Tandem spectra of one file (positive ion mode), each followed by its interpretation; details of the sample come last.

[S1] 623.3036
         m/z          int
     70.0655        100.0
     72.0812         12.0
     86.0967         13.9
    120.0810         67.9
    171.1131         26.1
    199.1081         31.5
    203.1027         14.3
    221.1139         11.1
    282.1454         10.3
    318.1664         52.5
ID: C28H43N6O10+; most likely C28H42N6O10 as [M+H]+. No structure assigned. Confidence 0.99. Observed at 2.4 min.
Peak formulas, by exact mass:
- 70.0655 C4H8N+
- 72.0812 C4H10N+
- 86.0967 C5H12N+
- 120.0810 C8H10N+
- 171.1131 C8H15N2O2+
- 199.1081 C9H15N2O3+
- 203.1027 C8H15N2O4+
- 282.1454 C13H20N3O4+
- 318.1664 C13H24N3O6+

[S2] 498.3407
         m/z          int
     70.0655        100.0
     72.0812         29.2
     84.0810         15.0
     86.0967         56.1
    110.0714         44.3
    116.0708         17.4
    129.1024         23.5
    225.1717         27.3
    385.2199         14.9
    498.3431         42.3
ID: C23H44N7O5+; most likely C23H43N7O5 as [M+H]+. No structure assigned. Confidence 0.90. Observed at 2.4 min.
Chance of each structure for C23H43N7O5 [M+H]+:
- CCC(C)C(NC(=O)C(N)CCCNC(=N)N)C(=O)NC(C(=O)N1CCCC1C(=O)O)C(C)CC (in silico): 0.04
- CCC(C)C(NC(=O)C(N)CCCNC(=N)N)C(=O)NC(CC(C)C)C(=O)N1CCCC1C(=O)O (in silico): 0.03
- CCC(C)C(NC(=O)C(CC(C)C)NC(=O)C(N)CCCNC(=N)N)C(=O)N1CCCC1C(=O)O (in silico): 0.03
- something else: 0.90
Peak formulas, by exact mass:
- 70.0655 C4H8N+
- 72.0812 C4H10N+
- 84.0810 C5H10N+
- 86.0967 C5H12N+
- 110.0714 C5H8N3+
- 116.0708 C5H10NO2+
- 225.1717 C11H21N4O+
- 385.2199 C16H29N6O5+
- 498.3431 C23H44N7O5+ (precursor)

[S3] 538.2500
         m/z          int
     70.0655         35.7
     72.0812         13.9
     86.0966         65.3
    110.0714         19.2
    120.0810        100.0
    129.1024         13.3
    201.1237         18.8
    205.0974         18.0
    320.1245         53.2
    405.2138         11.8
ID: C24H36N5O9+; most likely C24H35N5O9 as [M+H]+. No structure assigned. Confidence 0.97. Observed at 2.4 min.
Peak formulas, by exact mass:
- 70.0655 C4H8N+
- 72.0812 C4H10N+
- 86.0966 C5H12N+
- 110.0714 C5H8N3+
- 120.0810 C8H10N+
- 201.1237 C9H17N2O3+
- 205.0974 C11H13N2O2+
- 320.1245 C15H18N3O5+

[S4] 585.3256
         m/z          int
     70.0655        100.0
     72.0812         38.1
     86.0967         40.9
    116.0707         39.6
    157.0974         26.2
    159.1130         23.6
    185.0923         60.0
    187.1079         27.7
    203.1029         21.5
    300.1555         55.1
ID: Ion formula C26H45N6O9+; adduct and structure open. Confidence 0.91. Observed at 2.5 min.
Peak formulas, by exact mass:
- 70.0655 C4H8N+
- 72.0812 C4H10N+
- 86.0967 C5H12N+
- 116.0707 C5H10NO2+
- 157.0974 C7H13N2O2+
- 159.1130 C7H15N2O2+
- 185.0923 C8H13N2O3+
- 187.1079 C8H15N2O3+
- 203.1029 C8H15N2O4+
- 300.1555 C13H22N3O5+

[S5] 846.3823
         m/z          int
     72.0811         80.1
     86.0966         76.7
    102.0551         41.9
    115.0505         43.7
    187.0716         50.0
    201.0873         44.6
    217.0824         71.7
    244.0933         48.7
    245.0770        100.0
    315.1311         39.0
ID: C34H56N9O16+; most likely C34H55N9O16 as [M+H]+. No structure assigned. Confidence 0.94. Observed at 2.4 min.
Peak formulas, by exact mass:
- 72.0811 C4H10N+
- 86.0966 C5H12N+
- 102.0551 C4H8NO2+
- 115.0505 C4H7N2O2+
- 187.0716 C7H11N2O4+
- 201.0873 C8H13N2O4+
- 217.0824 C8H13N2O5+
- 244.0933 C9H14N3O5+
- 245.0770 C9H13N2O6+

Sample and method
Species: Mus musculus
Mass spectrometer: Q Exactive
Extract: methanol-water (1:1)
Material: duodenum
Method: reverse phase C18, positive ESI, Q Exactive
Data set: ABX 3D Mouse Plates 1-16
